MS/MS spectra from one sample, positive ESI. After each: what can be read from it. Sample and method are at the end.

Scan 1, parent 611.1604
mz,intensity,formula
116.8837,5,
151.0386,20,C8H7O3+
167.0764,7,
179.0718,24,C10H11O3+
180.0756,7,
181.0495,100,C9H9O4+
182.0498,8,
209.0813,12,C11H13O4+
286.1563,4,
359.1114,5,C19H19O7+
367.0957,6,C24H15O4+
378.1775,4,
551.1540,6,
609.2421,5,
Annotation: The ion is C27H31O16+. Likely class: Tannins. Estimated probability 0.91. Retention time: 3.3 min.

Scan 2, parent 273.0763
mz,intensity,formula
95.0494,2,C6H7O+
107.0497,3,C7H7O+
123.0445,21,C7H7O2+
151.0400,8,C8H7O3+
152.0424,1,
153.0187,4,C7H5O4+
179.0340,11,C9H7O4+ (loss of C6H6O)
180.0365,2,
225.0594,2,
227.0700,6,C14H11O3+ (loss of CH2O2)
245.0811,2,C14H13O4+ (loss of CO)
255.0651,8,C15H11O4+ (loss of H2O)
256.0668,2,
273.0761,100,C15H13O5+ (precursor)
Annotation: The ion is C15H13O5+. Likely class: Isoflavonoids. Estimated probability 1.00. Retention time: 4.0 min.

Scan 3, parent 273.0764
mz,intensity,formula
95.0339,1,
95.0487,2,C6H7O+
107.0504,5,C7H7O+
121.0289,1,C7H5O2+
123.0450,22,C7H7O2+
151.0397,5,C8H7O3+
152.0436,2,
179.0347,9,C9H7O4+ (loss of C6H6O)
225.0542,4,C14H9O3+ (loss of CH4O2)
227.0717,6,C14H11O3+ (loss of CH2O2)
245.0770,2,
255.0666,6,C15H11O4+ (loss of H2O)
256.0674,2,
273.0768,100,C15H13O5+ (precursor)
Annotation: The ion is C15H13O5+. Likely class: Isoflavonoids. Estimated probability 1.00. Retention time: 4.1 min.

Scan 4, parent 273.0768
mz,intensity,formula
95.0842,2,
107.0494,5,C7H7O+
121.0281,2,C7H5O2+
123.0445,11,C7H7O2+
124.0480,4,
151.0424,3,
153.0185,4,C7H5O4+
179.0345,14,C9H7O4+ (loss of C6H6O)
199.0767,1,C13H11O2+ (loss of C2H2O3)
213.0999,1,
225.0540,3,C14H9O3+ (loss of CH4O2)
255.0637,7,
271.0623,1,
273.0764,100,C15H13O5+ (precursor)
Annotation: C15H13O5+; most likely C15H12O5 as [M+H]+. No structure assigned. Likely class: Isoflavonoids. Estimated probability 0.94. Retention time: 4.1 min.
Chance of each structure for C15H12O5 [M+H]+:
BIDD:ER0071, O=C1c2c(O)cc(O)cc2OCC1c1ccc(O)cc1, p=0.52
6-Hydroxydihydrodaidzein, O=C1c2cc(O)c(O)cc2OCC1c1ccc(O)cc1, p=0.18
8-Hydroxydihydrodaidzein, O=C1c2ccc(O)c(O)c2OCC1c1ccc(O)cc1, p=0.05
7,8-dihydroxy-3-(4-hydroxyphenyl)-3,4-dihydrochromen-2-one, O=C1Oc2c(ccc(O)c2O)CC1c1ccc(O)cc1, p=0.04
not listed, p=0.21

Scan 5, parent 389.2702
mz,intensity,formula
143.0848,15,C11H11+
147.1170,14,C11H15+
159.1185,16,
197.1306,11,
225.1645,16,C17H21+
249.1588,12,
335.2391,26,C24H31O+ (loss of 3 H2O)
353.2493,70,C24H33O2+ (loss of 2 H2O)
354.2588,19,
371.2587,100,C24H35O3+ (loss of H2O)
372.2615,25,
387.1869,12,
387.2704,13,
389.2673,45,C24H37O4+ (precursor)
Annotation: The ion is C24H37O4+. Likely class: Steroids and steroid derivatives. Estimated probability 0.96. Retention time: 4.1 min.
Chance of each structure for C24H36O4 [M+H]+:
3,12-Diketocholanic acid, CC(CCC(=O)O)C1CCC2C3CCC4CC(=O)CCC4(C)C3CC(=O)C12C, p=0.30
3beta-Hydroxy-11-oxo-5beta-chol-8-en-24-oic Acid, CC(CCC(=O)O)C1CCC2C3=C(C(=O)CC21C)C1(C)CCC(O)CC1CC3, p=0.04
3alpha-Hydroxy-15-oxo-5beta-chol-8-en-24-oic Acid, CC(CCC(=O)O)C1CC(=O)C2C3=C(CCC21C)C1(C)CCC(O)CC1CC3, p=0.04
3beta-Hydroxy-7-oxochol-5-en-24-oic Acid, CC(CCC(=O)O)C1CCC2C3C(=O)C=C4CC(O)CCC4(C)C3CCC12C, p=0.03
3,11-Dioxo-5beta-cholan-24-oic Acid, CC(CCC(=O)O)C1CCC2C3CCC4CC(=O)CCC4(C)C3C(=O)CC12C, p=0.03
not listed, p=0.56

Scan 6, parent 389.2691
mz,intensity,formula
143.0842,8,
145.1019,9,C11H13+
171.1195,9,
185.1347,8,
195.1376,10,C12H19O2+
243.1716,8,
317.2302,9,
335.2382,28,C24H31O+ (loss of 3 H2O)
336.2397,7,
353.2491,84,C24H33O2+ (loss of 2 H2O)
354.2537,28,
371.2586,100,C24H35O3+ (loss of H2O)
372.2607,25,
389.2702,41,C24H37O4+ (precursor)
Annotation: The ion is C24H37O4+. Likely class: Steroids and steroid derivatives. Estimated probability 1.00. Retention time: 4.3 min.
Chance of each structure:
3beta-Hydroxy-11-oxo-5beta-chol-8-en-24-oic Acid, CC(CCC(=O)O)C1CCC2C3=C(C(=O)CC21C)C1(C)CCC(O)CC1CC3 as [M+H]+, p=0.04
3,12-Diketocholanic acid, CC(CCC(=O)O)C1CCC2C3CCC4CC(=O)CCC4(C)C3CC(=O)C12C as [M+H]+, p=0.04
3beta,7alpha,12alpha-Trihydroxychol-5-en-24-oic Acid, CC(CCC(=O)O)C1CCC2C3C(O)C=C4CC(O)CCC4(C)C3CC(O)C12C as [M+H-H2O]+, p=0.03
not listed, p=0.89

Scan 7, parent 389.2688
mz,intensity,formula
145.1046,12,
157.1034,20,
159.1170,19,C12H15+
195.1165,12,C15H15+
241.1617,17,
317.2235,17,
335.2347,17,
353.2486,78,C24H33O2+ (loss of 2 H2O)
354.2467,14,
369.2462,19,
371.2583,100,C24H35O3+ (loss of H2O)
387.1720,13,
387.2522,22,
389.2691,69,C24H37O4+ (precursor)
Annotation: The ion is C24H37O4+. Likely class: Steroids and steroid derivatives. Estimated probability 1.00. Retention time: 4.3 min.
Chance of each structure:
3,12-Diketocholanic acid, CC(CCC(=O)O)C1CCC2C3CCC4CC(=O)CCC4(C)C3CC(=O)C12C as [M+H]+, p=0.10
3beta,7alpha,12alpha-Trihydroxychol-5-en-24-oic Acid, CC(CCC(=O)O)C1CCC2C3C(O)C=C4CC(O)CCC4(C)C3CC(O)C12C as [M+H-H2O]+, p=0.04
not listed, p=0.86

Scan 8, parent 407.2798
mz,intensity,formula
171.1169,10,C13H15+
199.1444,11,
213.1638,28,C16H21+
227.1445,12,
325.2556,21,C23H33O+ (loss of CH6O4)
335.2388,10,C24H31O+ (loss of H8O4)
353.2497,38,C24H33O2+ (loss of 3 H2O)
354.2495,11,
371.2591,100,C24H35O3+ (loss of 2 H2O)
372.2625,15,
387.2598,13,
389.2710,96,C24H37O4+ (loss of H2O)
390.2714,19,
407.2801,25,C24H39O5+ (precursor)
Annotation: The ion is C24H39O5+. Likely class: Steroids and steroid derivatives. Estimated probability 1.00. Retention time: 4.5 min.

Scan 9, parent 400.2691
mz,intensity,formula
85.0278,11,C4H5O2+
119.0834,4,
133.1053,7,
137.1027,5,
144.1030,12,C7H14NO2+
157.0997,4,
161.1323,4,C12H17+
185.1335,7,C14H17+
203.1420,10,C14H19O+
221.1504,10,
286.2043,5,
379.1573,5,
398.2873,5,
400.2677,100,C21H38NO6+ (precursor)
Annotation: Level 3: CAR 14:2;O2 | C21H37NO6 | [M+H]+. Only the carbons, unsaturation and extra oxygens of the chain are known. Retention time: 4.5 min.

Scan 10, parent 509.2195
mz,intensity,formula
134.0512,4,
142.0790,4,
287.0086,5,
355.2749,6,
373.2782,5,
411.2508,100,C24H36NaO4+ (loss of H2O4S)
412.2520,15,
413.2576,18,
414.2594,5,
429.2609,40,C24H38NaO5+ (loss of SO3)
430.2650,6,
506.2827,8,
507.2832,4,
509.2151,12,C24H38NaO8S+ (precursor)
Annotation: C24H38NaO8S+; most likely C24H38O8S as [M+Na]+. No structure assigned. Likely class: Steroids and steroid derivatives. Estimated probability 0.92. Retention time: 4.6 min.
Chance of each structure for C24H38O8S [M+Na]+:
CC(CCC(=O)O)C1CCC2C3C(O)CC4CC(OS(=O)(=O)O)CCC4(C)C3CC(=O)C12C (in silico), p=0.13
CC(CCC(=O)O)C1CCC2C3C(OS(=O)(=O)O)CC4CC(=O)CCC4(C)C3CC(O)C12C, p=0.13
CC(CCC(=O)O)C1CCC2C3C(=O)CC4CC(O)CCC4(C)C3CC(OS(=O)(=O)O)C12C (in silico), p=0.03
not listed, p=0.71

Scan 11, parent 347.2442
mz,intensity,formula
95.0858,8,C7H11+
121.1060,9,
131.0876,7,
151.1146,9,
155.0868,10,C12H11+
229.1957,10,C17H25+
231.1037,12,
265.2138,12,
275.2031,28,C18H27O2+ (loss of H8O4)
293.2108,100,C18H29O3+ (loss of 3 H2O)
294.2164,15,
303.1824,11,C15H27O6+ (loss of C3H8)
311.2228,86,C18H31O4+ (loss of 2 H2O)
312.2195,11,
Annotation: C18H35O6+; most likely C18H34O6 as [M+H]+. No structure assigned. Likely class: Fatty Acyls. Estimated probability 0.94. Retention time: 4.6 min.
Chance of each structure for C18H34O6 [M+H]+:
Phloionic acid, O=C(O)CCCCCCCC(O)C(O)CCCCCCCC(=O)O, p=0.46
13-(2,3-dihydroxycyclopentyl)-6,7-dihydroxytridecanoic acid, O=C(O)CCCCC(O)C(O)CCCCCCC1CCC(O)C1O, p=0.03
not listed, p=0.51

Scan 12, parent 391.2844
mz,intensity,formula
135.1185,10,
193.1198,9,
199.1469,10,
245.1550,11,C16H21O2+
337.2513,16,C24H33O+ (loss of 3 H2O)
353.2497,16,
354.2495,10,
355.2631,100,C24H35O2+ (loss of 2 H2O)
356.2679,17,
371.2580,35,
372.2613,15,
373.2732,40,C24H37O3+ (loss of H2O)
389.2723,43,
391.2832,40,C24H39O4+ (precursor)
Annotation: The ion is C24H39O4+. Likely class: Steroids and steroid derivatives. Estimated probability 1.00. Retention time: 4.7 min.

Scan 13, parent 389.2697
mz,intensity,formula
145.1005,12,C11H13+
157.1020,11,C12H13+
171.1189,9,
199.1504,13,
229.1611,9,
245.1537,13,C16H21O2+
335.2395,16,C24H31O+ (loss of 3 H2O)
337.2475,9,
353.2476,40,C24H33O2+ (loss of 2 H2O)
355.2634,42,
371.2614,56,C24H35O3+ (loss of H2O)
372.2609,18,
373.2769,26,
389.2698,100,C24H37O4+ (precursor)
Annotation: The ion is C24H37O4+. Likely class: Steroids and steroid derivatives. Estimated probability 1.00. Retention time: 4.7 min.

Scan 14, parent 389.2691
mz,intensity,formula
135.1152,5,
157.1005,6,C12H13+
185.1337,5,C14H17+
197.1317,5,C15H17+
335.2382,16,C24H31O+ (loss of 3 H2O)
337.2539,6,
353.2478,41,C24H33O2+ (loss of 2 H2O)
354.2508,7,
355.2646,23,
356.2650,7,
371.2608,51,C24H35O3+ (loss of H2O)
372.2610,12,
373.2726,17,
389.2695,100,C24H37O4+ (precursor)
Annotation: The ion is C24H37O4+. Likely class: Steroids and steroid derivatives. Estimated probability 1.00. Retention time: 4.7 min.

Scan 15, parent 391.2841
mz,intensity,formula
119.0859,7,C9H11+
133.1000,9,
147.1180,8,C11H15+
161.1339,11,C12H17+
193.1236,6,C12H17O2+
247.1683,8,C16H23O2+
353.2457,9,
355.2639,38,C24H35O2+ (loss of 2 H2O)
356.2678,10,
371.2553,12,
373.2740,100,C24H37O3+ (loss of H2O)
374.2773,24,
389.2713,12,
391.2872,10,C24H39O4+ (precursor)
Annotation: The ion is C24H39O4+. Likely class: Steroids and steroid derivatives. Estimated probability 1.00. Retention time: 4.8 min.

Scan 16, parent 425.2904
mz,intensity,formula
147.0440,7,C9H7O2+
148.0508,7,
175.1141,9,
245.1535,12,
335.2340,10,
353.2488,84,C24H33O2+ (loss of H8O4)
354.2436,16,
371.2595,100,C24H35O3+ (loss of 3 H2O)
372.2582,21,
373.2716,24,
389.2673,21,C24H37O4+ (loss of 2 H2O)
407.2826,16,C24H39O5+ (loss of H2O)
423.2846,7,
425.2894,12,C24H41O6+ (precursor)
Annotation: C24H41O6+; most likely C24H40O6 as [M+H]+. No structure assigned. Likely class: Steroids and steroid derivatives. Estimated probability 0.90. Retention time: 4.8 min.
Chance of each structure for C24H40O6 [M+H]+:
CC(CCC(=O)O)C1CCC2C3C(O)C(O)C4CC(O)CCC4(C)C3CC(O)C12C, p=0.10
CC(CCC(=O)O)C1CCC2C3C(O)CC4(O)CC(O)CCC4(C)C3CC(O)C12C, p=0.07
CC(CCC(=O)O)C1CCC2C3C(O)C(O)C4CC(O)C(O)CC4(C)C3CCC12C, p=0.04
CC(CCC(=O)O)C1CCC2C3C(O)C(O)C4CCC(O)CC4(C)C3CC(O)C12C, p=0.04
not listed, p=0.75

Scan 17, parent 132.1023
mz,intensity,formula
86.0956,100,C5H12N+ (loss of CH2O2)
113.9622,5,
132.1027,77,C6H14NO2+ (precursor)
Annotation: C6H14NO2+; most likely C6H13NO2 as [M+H]+. No structure assigned. Likely class: Carboxylic acids and derivatives. Estimated probability 0.98. Retention time: 4.9 min.
Chance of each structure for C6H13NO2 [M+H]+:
Leucine, CC(C)CC(N)C(=O)O, p=0.12
Isoleucine, CCC(C)C(N)C(=O)O, p=0.04
not listed, p=0.84

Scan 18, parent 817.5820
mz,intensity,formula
247.1723,5,
337.2531,8,C24H33O+
355.2632,63,C24H35O2+
356.2690,14,
373.2743,100,C24H37O3+
374.2787,19,
375.2805,3,
391.2856,21,C24H39O4+
392.2856,8,
409.2896,3,
781.5630,6,C48H77O8+ (loss of 2 H2O)
799.5731,8,C48H79O9+ (loss of H2O)
800.5786,3,
817.5841,9,C48H81O10+ (precursor)
Annotation: The ion is C48H81O10+. Likely class: Steroids and steroid derivatives. Estimated probability 1.00. Retention time: 5.0 min.
Chance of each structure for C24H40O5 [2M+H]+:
cholic acid, CC(CCC(=O)O)C1CCC2C3C(O)CC4CC(O)CCC4(C)C3CC(O)C12C, p=0.30
not listed, p=0.70

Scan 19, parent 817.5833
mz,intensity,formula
199.1500,3,
247.1695,5,C16H23O2+
337.2567,8,C17H37O6+
355.2628,64,C24H35O2+
356.2679,11,
373.2751,100,C24H37O3+
374.2770,22,
389.2549,3,
391.2861,14,C24H39O4+
392.2900,5,
781.5626,6,C48H77O8+ (loss of 2 H2O)
799.5680,8,C48H79O9+ (loss of H2O)
800.5770,4,
817.5775,9,C48H81O10+ (precursor)
Annotation: The ion is C48H81O10+. Likely class: Steroids and steroid derivatives. Estimated probability 1.00. Retention time: 5.0 min.
Chance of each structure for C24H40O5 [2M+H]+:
cholic acid, CC(CCC(=O)O)C1CCC2C3C(O)CC4CC(O)CCC4(C)C3CC(O)C12C, p=0.30
not listed, p=0.70

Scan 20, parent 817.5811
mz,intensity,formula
159.1190,5,
161.1328,4,C12H17+
173.1341,4,
177.1277,4,C12H17O+
319.2463,4,
337.2509,19,C24H33O+
355.2632,96,C24H35O2+
356.2649,21,
373.2744,100,C24H37O3+
374.2750,30,
391.2843,22,C24H39O4+
409.3074,3,
799.5692,4,
817.5792,9,C48H81O10+ (precursor)
Annotation: The ion is C48H81O10+. Likely class: Steroids and steroid derivatives. Estimated probability 1.00. Retention time: 5.0 min.
Chance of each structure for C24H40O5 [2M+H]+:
cholic acid, CC(CCC(=O)O)C1CCC2C3C(O)CC4CC(O)CCC4(C)C3CC(O)C12C, p=0.30
not listed, p=0.70

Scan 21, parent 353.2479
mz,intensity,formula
143.0861,15,C11H11+
145.1014,16,C11H13+
183.1168,14,C14H15+
185.1320,10,C14H17+
227.1429,11,C16H19O+
235.1493,17,C18H19+
245.1550,42,C16H21O2+
253.1602,15,C18H21O+
271.1699,38,C18H23O2+ (loss of C6H10)
297.1855,17,C20H25O2+ (loss of C4H8)
317.2293,10,
335.2367,23,C24H31O+ (loss of H2O)
336.2397,14,
353.2480,100,C24H33O2+ (precursor)
Annotation: The ion is C24H33O2+. Likely class: Steroids and steroid derivatives. Possibly formed in the source. Estimated probability 1.00. Retention time: 5.1 min.

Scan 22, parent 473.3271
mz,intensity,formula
97.0647,9,C6H9O+
159.1181,12,C12H15+
161.1337,6,C12H17+
173.1329,10,C13H17+
175.1492,8,C13H19+
199.1520,6,
213.1647,6,C16H21+
397.2751,11,C26H37O3+ (loss of C3H8O2)
398.2737,8,
431.2759,7,
437.3060,11,C29H41O3+ (loss of 2 H2O)
455.3150,47,C29H43O4+ (loss of H2O)
456.3167,12,
473.3258,100,C29H45O5+ (precursor)
Annotation: The ion is C29H45O5+. Estimated probability 1.00. Retention time: 5.3 min.

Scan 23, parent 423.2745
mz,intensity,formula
115.0423,5,
131.0830,8,
173.1325,8,C13H17+
189.1275,7,C13H17O+
227.1862,5,
341.2511,15,
369.2381,11,
387.2417,9,
404.2158,47,
404.7151,9,
405.2188,10,
405.2641,100,C24H37O5+ (loss of H2O)
407.2730,7,
423.2749,68,C24H39O6+ (precursor)
Annotation: The ion is C24H39O6+. Estimated probability 0.93. Retention time: 5.4 min.

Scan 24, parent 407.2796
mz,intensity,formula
95.0856,11,C7H11+
335.2346,26,
343.2614,16,C23H35O2+ (loss of CH2O2 + H2O)
353.2486,88,C24H33O2+ (loss of 3 H2O)
354.2521,32,
355.2637,18,
371.2594,76,C24H35O3+ (loss of 2 H2O)
372.2641,11,
373.2733,12,
389.2693,84,C24H37O4+ (loss of H2O)
390.2744,30,
405.2223,11,
405.2616,12,
407.2797,100,C24H39O5+ (precursor)
Annotation: The ion is C24H39O5+. Likely class: Steroids and steroid derivatives. Estimated probability 1.00. Retention time: 5.4 min.

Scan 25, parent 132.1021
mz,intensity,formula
85.0270,5,
86.0966,62,C5H12N+ (loss of CH2O2)
87.0992,16,
90.9470,10,
114.9634,10,
132.1011,100,C6H14NO2+ (precursor)
Annotation: C6H14NO2+; most likely C6H13NO2 as [M+H]+. No structure assigned. Likely class: Carboxylic acids and derivatives. Estimated probability 0.97. Retention time: 5.5 min.
Chance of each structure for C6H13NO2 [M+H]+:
Isoleucine, CCC(C)C(N)C(=O)O, p=0.34
Leucine, CC(C)CC(N)C(=O)O, p=0.03
not listed, p=0.63

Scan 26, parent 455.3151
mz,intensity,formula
121.1025,10,C9H13+
159.1167,20,C12H15+
163.1482,12,C12H19+
175.1502,14,
187.1485,14,C14H19+
201.1629,11,C15H21+
261.1480,19,C16H21O3+
275.1634,14,C17H23O3+
289.1766,13,
409.3103,32,C28H41O2+ (loss of CH2O2)
425.3059,23,C28H41O3+ (loss of CH2O)
437.3033,88,C29H41O3+ (loss of H2O)
438.3079,20,
455.3153,100,C29H43O4+ (precursor)
Annotation: The ion is C29H43O4+. Estimated probability 1.00. Retention time: 5.5 min.

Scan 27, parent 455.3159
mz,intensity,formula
133.1015,16,C10H13+
149.1337,14,C11H17+
159.1178,21,C12H15+
175.1490,15,C13H19+
185.1362,14,
187.1489,17,C14H19+
261.1476,33,C16H21O3+
275.1614,15,
289.1789,16,C18H25O3+
409.3090,32,C28H41O2+ (loss of CH2O2)
425.3032,33,C28H41O3+ (loss of CH2O)
437.3066,92,C29H41O3+ (loss of H2O)
438.3090,27,
455.3142,100,C29H43O4+ (precursor)
Annotation: The ion is C29H43O4+. Estimated probability 1.00. Retention time: 5.5 min.

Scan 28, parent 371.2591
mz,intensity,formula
145.1016,6,C11H13+
157.0984,7,
159.1152,5,
183.1219,8,
185.1326,8,C14H17+
211.1494,5,C16H19+
245.1528,5,C16H21O2+
259.1696,6,C17H23O2+
265.1948,6,C20H25+
335.2385,11,C24H31O+ (loss of 2 H2O)
353.2473,30,C24H33O2+ (loss of H2O)
354.2509,9,
355.2619,10,
371.2591,100,C24H35O3+ (precursor)
Annotation: The ion is C24H35O3+. Estimated probability 0.99. Retention time: 5.5 min.

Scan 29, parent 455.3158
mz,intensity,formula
145.1026,17,C11H13+
149.1328,15,C11H17+
159.1167,34,C12H15+
163.1487,30,C12H19+
175.1486,16,C13H19+
187.1483,23,C14H19+
189.1659,17,
275.1635,16,C17H23O3+
289.1786,14,C18H25O3+
409.3112,25,C28H41O2+ (loss of CH2O2)
425.3035,27,C28H41O3+ (loss of CH2O)
437.3033,92,C29H41O3+ (loss of H2O)
438.3066,29,
455.3151,100,C29H43O4+ (precursor)
Annotation: The ion is C29H43O4+. Estimated probability 1.00. Retention time: 5.5 min.

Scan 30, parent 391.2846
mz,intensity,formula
121.1010,8,C9H13+
145.1002,8,
147.1178,14,C11H15+
161.1328,12,C12H17+
213.1663,8,
353.2486,22,
355.2623,100,C24H35O2+ (loss of 2 H2O)
356.2672,22,
371.2584,30,
372.2610,12,
373.2750,73,C24H37O3+ (loss of H2O)
374.2768,16,
389.2690,25,
391.2849,12,C24H39O4+ (precursor)
Annotation: The ion is C24H39O4+. Likely class: Steroids and steroid derivatives. Estimated probability 1.00. Retention time: 5.5 min.

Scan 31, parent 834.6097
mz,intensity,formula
245.1540,4,C16H21O2+
355.2642,62,C24H35O2+
356.2655,13,
373.2753,39,C24H37O3+
374.2792,7,
426.3235,20,C24H44NO5+
427.3253,8,
429.2607,4,
431.2770,100,
432.2818,13,
449.2864,6,C33H37O+
632.4133,5,C36H58NO8+
817.5760,12,
818.5818,7,C47H80NO10+ (loss of CH4)
Annotation: The ion is C48H84NO10+. Likely class: Steroids and steroid derivatives. Estimated probability 0.97. Retention time: 5.6 min.

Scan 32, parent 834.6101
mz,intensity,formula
259.1687,4,
355.2630,58,C24H35O2+
356.2673,14,
373.2751,35,C24H37O3+
374.2782,9,
426.3248,28,C24H44NO5+
427.3242,8,
431.2781,100,C26H39O5+
432.2838,18,
449.2842,7,C33H37O+
632.4229,3,
817.5812,15,C48H81O10+ (loss of NH3)
818.5858,8,
834.6093,3,C48H84NO10+ (precursor)
Annotation: The ion is C48H84NO10+. Likely class: Steroids and steroid derivatives. Estimated probability 0.97. Retention time: 5.7 min.

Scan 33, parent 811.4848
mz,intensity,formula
127.0382,8,C6H7O3+
145.0516,19,
175.0591,8,
187.0605,12,C8H11O5+
205.0717,100,C8H13O6+
206.0763,13,
215.1774,6,
337.1101,11,
338.1145,6,
421.3467,7,C30H45O+
439.3570,18,C30H47O2+
440.3611,11,
457.3695,41,C30H49O3+
458.3700,17,
Annotation: C43H71O14+; most likely C43H70O14 as [M+H]+. No structure assigned. Likely class: Prenol lipids. Estimated probability 0.90. Retention time: 5.8 min.

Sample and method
Organism: Mus musculus
Acquired on: maXis
Preparation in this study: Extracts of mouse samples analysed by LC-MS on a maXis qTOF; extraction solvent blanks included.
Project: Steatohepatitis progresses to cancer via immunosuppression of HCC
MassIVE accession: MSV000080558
